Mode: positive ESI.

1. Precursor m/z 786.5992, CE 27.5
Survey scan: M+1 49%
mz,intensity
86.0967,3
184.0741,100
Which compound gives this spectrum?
The ion is C44H85NO8P+. Class: Glycerophospholipids. Retention time: 648 s.
Peaks:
- 184.0741 = C5H15NO4P+

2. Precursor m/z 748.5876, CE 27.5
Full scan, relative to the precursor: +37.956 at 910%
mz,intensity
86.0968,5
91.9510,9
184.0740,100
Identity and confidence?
Lipid: PC 33:0 (C41H82NO8P, [M+H]+). Sum composition; the individual chains are not resolved. Retention time: 668 s.
Peaks:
- 184.0740 = C5H15NO4P+
- 86.0968 = C5H12N+

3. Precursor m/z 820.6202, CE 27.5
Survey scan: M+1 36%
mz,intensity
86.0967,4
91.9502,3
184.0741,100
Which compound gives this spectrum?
Lipid: PC O-40:6 (C48H86NO7P, [M+H]+). Sum composition; the individual chains are not resolved. Retention time: 652 s.
Peaks:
- 184.0741 = C5H15NO4P+
- 86.0967 = C5H12N+

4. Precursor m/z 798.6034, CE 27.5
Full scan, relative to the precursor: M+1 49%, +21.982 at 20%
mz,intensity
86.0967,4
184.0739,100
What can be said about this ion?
Best ion formula, uncertain: C45H85NO8P+. Retention time: 655 s.
Peaks:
- 184.0739 = C5H15NO4P+

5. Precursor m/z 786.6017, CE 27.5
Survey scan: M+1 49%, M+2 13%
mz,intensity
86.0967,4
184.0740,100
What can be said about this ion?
The ion is C44H85NO8P+. Class: Glycerophospholipids. Retention time: 671 s.
Peaks:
- 184.0740 = C5H15NO4P+
- 86.0967 = C5H12N+

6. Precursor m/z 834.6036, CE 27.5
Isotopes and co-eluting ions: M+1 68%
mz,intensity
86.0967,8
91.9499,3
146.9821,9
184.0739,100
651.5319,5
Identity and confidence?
Lipid PC 40:6 (C48H84NO8P, [M+H]+); chains and positions are not fixed. Retention time: 675 s.
Peaks:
- 184.0739 = C5H15NO4P+
- 86.0967 = C5H12N+

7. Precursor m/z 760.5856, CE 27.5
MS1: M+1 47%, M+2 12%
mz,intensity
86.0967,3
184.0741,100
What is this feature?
C42H83NO8P+; most likely C42H82NO8P as [M+H]+. No structure assigned. Class: Glycerophospholipids. Retention time: 648 s.
Peaks:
- 184.0741 = C5H15NO4P+

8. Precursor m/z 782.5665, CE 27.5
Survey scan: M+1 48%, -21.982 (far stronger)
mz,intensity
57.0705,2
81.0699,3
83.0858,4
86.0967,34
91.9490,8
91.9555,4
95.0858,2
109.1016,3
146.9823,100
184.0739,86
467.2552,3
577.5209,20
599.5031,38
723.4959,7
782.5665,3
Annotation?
Best ion formula, uncertain: C42H82NNaO8P+. Class: Glycerophospholipids. Retention time: 651 s.
Peaks:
- 782.5665 = C42H82NNaO8P+ precursor
- 723.4959 = C39H73NaO8P+
- 146.9823 = C2H5NaO4P+
- 86.0967 = C5H12N+

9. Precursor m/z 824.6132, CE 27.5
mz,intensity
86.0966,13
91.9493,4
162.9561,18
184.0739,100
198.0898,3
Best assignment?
C47H87NO8P+; most likely C47H86NO8P as [M+H]+. No structure assigned. Class: Glycerophospholipids. Retention time: 675 s.
Peaks:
- 184.0739 = C5H15NO4P+
- 86.0966 = C5H12N+

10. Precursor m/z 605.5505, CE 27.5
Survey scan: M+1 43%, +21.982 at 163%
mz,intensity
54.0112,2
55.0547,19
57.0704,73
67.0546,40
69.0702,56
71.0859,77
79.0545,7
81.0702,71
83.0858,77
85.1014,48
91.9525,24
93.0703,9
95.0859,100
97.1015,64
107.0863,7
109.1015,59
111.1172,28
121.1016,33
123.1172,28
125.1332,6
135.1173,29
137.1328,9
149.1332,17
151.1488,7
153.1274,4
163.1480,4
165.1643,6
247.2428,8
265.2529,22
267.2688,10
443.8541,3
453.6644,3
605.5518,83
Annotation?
Best ion formula, uncertain: C39H73O4+. Class: Glycerolipids. Retention time: 687 s.
Peaks:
- 605.5518 = C39H73O4+ precursor
- 267.2688 = C18H35O+
- 265.2529 = C18H33O+
- 247.2428 = C18H31+
- 165.1643 = C12H21+
- 151.1488 = C11H19+
- 149.1332 = C11H17+
- 137.1328 = C10H17+
- 135.1173 = C10H15+
- 125.1332 = C9H17+
- 123.1172 = C9H15+
- 121.1016 = C9H13+
- 111.1172 = C8H15+
- 109.1015 = C8H13+
- 107.0863 = C8H11+
- 97.1015 = C7H13+
- 95.0859 = C7H11+
- 93.0703 = C7H9+
- 85.1014 = C6H13+
- 83.0858 = C6H11+
- 81.0702 = C6H9+
- 79.0545 = C6H7+
- 71.0859 = C5H11+
- 69.0702 = C5H9+
- 67.0546 = C5H7+
- 57.0704 = C4H9+
- 55.0547 = C4H7+

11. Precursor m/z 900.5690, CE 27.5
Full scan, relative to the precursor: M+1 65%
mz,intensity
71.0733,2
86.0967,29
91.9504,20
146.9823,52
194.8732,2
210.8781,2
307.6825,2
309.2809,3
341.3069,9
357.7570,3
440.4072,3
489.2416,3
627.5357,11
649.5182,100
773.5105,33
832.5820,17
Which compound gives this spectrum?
Not annotated. Retention time: 665 s.

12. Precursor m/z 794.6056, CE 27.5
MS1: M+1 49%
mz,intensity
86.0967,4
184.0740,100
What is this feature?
C46H85NO7P+; most likely C46H84NO7P as [M+H]+. No structure assigned. Class: Glycerophospholipids. Retention time: 661 s.
Peaks:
- 184.0740 = C5H15NO4P+

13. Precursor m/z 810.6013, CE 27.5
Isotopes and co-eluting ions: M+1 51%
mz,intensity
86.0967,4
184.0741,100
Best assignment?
C46H85NO8P+; most likely C46H84NO8P as [M+H]+. No structure assigned. Class: Glycerophospholipids. Retention time: 664 s.
Peaks:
- 184.0741 = C5H15NO4P+

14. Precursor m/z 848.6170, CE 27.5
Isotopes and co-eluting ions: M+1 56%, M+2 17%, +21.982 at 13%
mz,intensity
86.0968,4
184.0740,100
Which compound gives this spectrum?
C49H87NO8P+; most likely C49H86NO8P as [M+H]+. No structure assigned. Class: Glycerophospholipids. Retention time: 693 s.
Peaks:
- 184.0740 = C5H15NO4P+
- 86.0968 = C5H12N+

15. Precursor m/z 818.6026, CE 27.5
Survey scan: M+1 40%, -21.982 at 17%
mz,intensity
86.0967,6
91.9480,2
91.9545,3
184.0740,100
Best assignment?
Lipid: PC O-40:7 (C48H84NO7P, [M+H]+). Retention time: 678 s.
Peaks:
- 184.0740 = C5H15NO4P+
- 86.0967 = C5H12N+

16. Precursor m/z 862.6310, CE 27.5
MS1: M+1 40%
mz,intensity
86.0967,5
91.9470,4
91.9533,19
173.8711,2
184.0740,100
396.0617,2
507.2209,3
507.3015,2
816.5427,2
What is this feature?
[M+H]+ of PC 42:6, C50H88NO8P (rule-based lipid annotation). Retention time: 655 s.
Peaks:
- 184.0740 = C5H15NO4P+
- 86.0967 = C5H12N+

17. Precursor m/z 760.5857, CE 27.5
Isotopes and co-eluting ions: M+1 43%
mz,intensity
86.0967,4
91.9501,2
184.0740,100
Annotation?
phosphatidylcholine; PC 34:1; C42H82NO8P; [M+H]+. Retention time: 671 s.
Peaks:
- 184.0740 = C5H15NO4P+

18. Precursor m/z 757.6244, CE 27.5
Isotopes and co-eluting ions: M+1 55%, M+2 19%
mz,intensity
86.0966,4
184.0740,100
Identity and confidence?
Fragments are those of a sphingomyelin. Mass fits SM 38:2;O2, C43H85N2O6P, as [M+H]+. Retention time: 655 s.
Peaks:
- 184.0740 = C5H15NO4P+

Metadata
Acquired on: Thermo Q Exactive Orbitrap
Run type: pooled QC
Sample: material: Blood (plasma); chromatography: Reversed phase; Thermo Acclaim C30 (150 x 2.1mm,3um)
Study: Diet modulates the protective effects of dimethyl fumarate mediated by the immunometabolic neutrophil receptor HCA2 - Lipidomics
